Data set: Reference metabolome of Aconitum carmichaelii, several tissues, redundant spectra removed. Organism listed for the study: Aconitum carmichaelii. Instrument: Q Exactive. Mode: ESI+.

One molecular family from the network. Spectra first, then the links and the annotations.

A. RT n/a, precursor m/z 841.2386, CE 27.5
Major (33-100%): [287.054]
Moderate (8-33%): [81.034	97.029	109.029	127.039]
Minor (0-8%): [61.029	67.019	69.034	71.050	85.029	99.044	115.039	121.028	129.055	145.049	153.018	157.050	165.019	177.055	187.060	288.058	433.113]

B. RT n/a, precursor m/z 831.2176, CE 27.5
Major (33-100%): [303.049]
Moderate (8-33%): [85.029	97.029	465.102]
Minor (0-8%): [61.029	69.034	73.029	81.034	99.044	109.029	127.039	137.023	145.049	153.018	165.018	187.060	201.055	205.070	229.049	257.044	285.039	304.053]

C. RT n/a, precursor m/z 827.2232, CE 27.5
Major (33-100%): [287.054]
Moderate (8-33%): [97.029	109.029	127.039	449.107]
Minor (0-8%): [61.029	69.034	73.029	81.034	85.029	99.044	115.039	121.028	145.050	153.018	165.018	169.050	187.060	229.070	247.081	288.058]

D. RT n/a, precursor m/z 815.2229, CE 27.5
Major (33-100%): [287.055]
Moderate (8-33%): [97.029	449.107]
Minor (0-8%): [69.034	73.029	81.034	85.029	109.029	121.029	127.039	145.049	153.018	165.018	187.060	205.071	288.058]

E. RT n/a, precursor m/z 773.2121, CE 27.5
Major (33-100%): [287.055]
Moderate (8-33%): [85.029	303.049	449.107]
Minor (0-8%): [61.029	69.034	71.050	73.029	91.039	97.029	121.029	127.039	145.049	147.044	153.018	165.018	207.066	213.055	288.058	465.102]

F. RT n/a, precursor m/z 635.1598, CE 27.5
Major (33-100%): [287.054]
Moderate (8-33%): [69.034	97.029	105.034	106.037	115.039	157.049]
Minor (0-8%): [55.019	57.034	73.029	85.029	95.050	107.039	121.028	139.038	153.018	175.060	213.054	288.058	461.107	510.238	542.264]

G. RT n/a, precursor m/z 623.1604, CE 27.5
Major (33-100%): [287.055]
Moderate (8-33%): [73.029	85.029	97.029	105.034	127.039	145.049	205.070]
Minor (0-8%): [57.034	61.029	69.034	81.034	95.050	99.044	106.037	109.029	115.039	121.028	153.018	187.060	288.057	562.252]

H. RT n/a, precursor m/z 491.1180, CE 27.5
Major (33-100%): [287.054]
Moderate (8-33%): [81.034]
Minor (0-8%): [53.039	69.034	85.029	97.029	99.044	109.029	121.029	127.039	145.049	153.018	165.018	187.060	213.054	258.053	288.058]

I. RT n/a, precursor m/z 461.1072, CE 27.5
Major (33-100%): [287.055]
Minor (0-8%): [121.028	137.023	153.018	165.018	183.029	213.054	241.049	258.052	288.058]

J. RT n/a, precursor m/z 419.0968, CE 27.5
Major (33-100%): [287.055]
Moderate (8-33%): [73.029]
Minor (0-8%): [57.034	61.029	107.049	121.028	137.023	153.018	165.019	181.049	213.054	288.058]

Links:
D = H +C12H20O10 (324.105)
G = H +C5H8O4 (132.042)
H = I +CH2O (30.011)
E = H +C10H18O9 (282.094)
H = J +C3H4O2 (72.021)
C = D +C (12.000)
B = D +O (15.995)
A = D +C2H2 (26.016)
F = G +C (11.999)

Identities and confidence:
H: Tentative: kaempferol-O-acetylhexoside (C23H22O12, [M+H]+), c12cc(O)cc(O)c1c(=O)c(OC1OC(COC(C)=O)C(O)C(O)C1O)c(-c1ccc(O)cc1)o2, or a close isomer. (Phenylpropanoids and polyketides > Flavonoids)
D: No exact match. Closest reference: Kaempferol 3-sophoroside-7-glucoside, O=c1c(OC2OC(CO)C(O)C(O)C2OC2OC(CO)C(O)C(O)C2O)c(-c2ccc(O)cc2)oc2cc(OC3OC(CO)C(O)C(O)C3O)cc(O)c12 ([M+H]+ 773.2135), shifted by +42.0106 (+C2H2O). Likely C35H42O22, observed as [M+H]+.
G: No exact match. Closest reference: kaempferol-3-O-hexoxyl-hexoside, O=c1c(OC2OC(COC3OC(CO)C(O)C(O)C3O)C(O)C(O)C2O)c(-c2ccc(O)cc2)oc2cc(O)cc(O)c12 ([M+H]+ 611.1607), shifted by +12.0000 (+C). So [M+H]+ of C28H30O16. The link is tentative.
I: Ion formula C22H21O11+; adduct and structure open. Class: Flavonoids.
E: Ion formula C33H41O21+; adduct and structure open. Class: Flavonoids.
J: Neutral formula C20H18O10 ([M+H]+); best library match Kaempferol-3-O-arabinoside, SMILES O=c1c(OC2OCC(O)C(O)C2O)c(-c2ccc(O)cc2)oc2cc(O)cc(O)c12. Ambiguous: Juglanin (O=c1c(OC2OC(CO)C(O)C2O)c(-c2ccc(O)cc2)oc2cc(O)cc(O)c12) fits too. (Phenylpropanoids and polyketides > Flavonoids)
C: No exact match. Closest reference: a known compound, CC(=O)OCC1OC(Oc2c(-c3ccc(O)cc3)oc3cc(OC4OC(CO)C(O)C(O)C4O)cc(O)c3c2=O)C(OC2OC(C)C(O)C(O)C2O)C(O)C1O ([M+H]+ 799.2291), shifted by +27.9949 (+CO). Formula C36H42O22, [M+H]+. The scaffold is a hypothesis.
B: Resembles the [M+H]+ spectrum of Quercetin 3-sophorotrioside (O=c1c(OC2OC(CO)C(O)C(O)C2OC2OC(CO)C(O)C(O)C2OC2OC(CO)C(O)C(O)C2O)c(-c2ccc(O)c(O)c2)oc2cc(O)cc(O)c12, m/z 789.2084); the precursor differs by +C2H2O. Formula C35H42O23, [M+H]+.
A: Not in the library, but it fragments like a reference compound (CC(=O)OCC1OC(Oc2c(-c3ccc(O)cc3)oc3cc(OC4OC(CO)C(O)C(O)C4O)cc(O)c3c2=O)C(OC2OC(C)C(O)C(O)C2O)C(O)C1O) offset by +42.0106 = +C2H2O. That gives C37H44O22 ([M+H]+). The formula is firmer than the structure.
F: Ion C29H31O16+, likely [M+H]+ of C29H30O16; structure open. Class: Flavonoids.
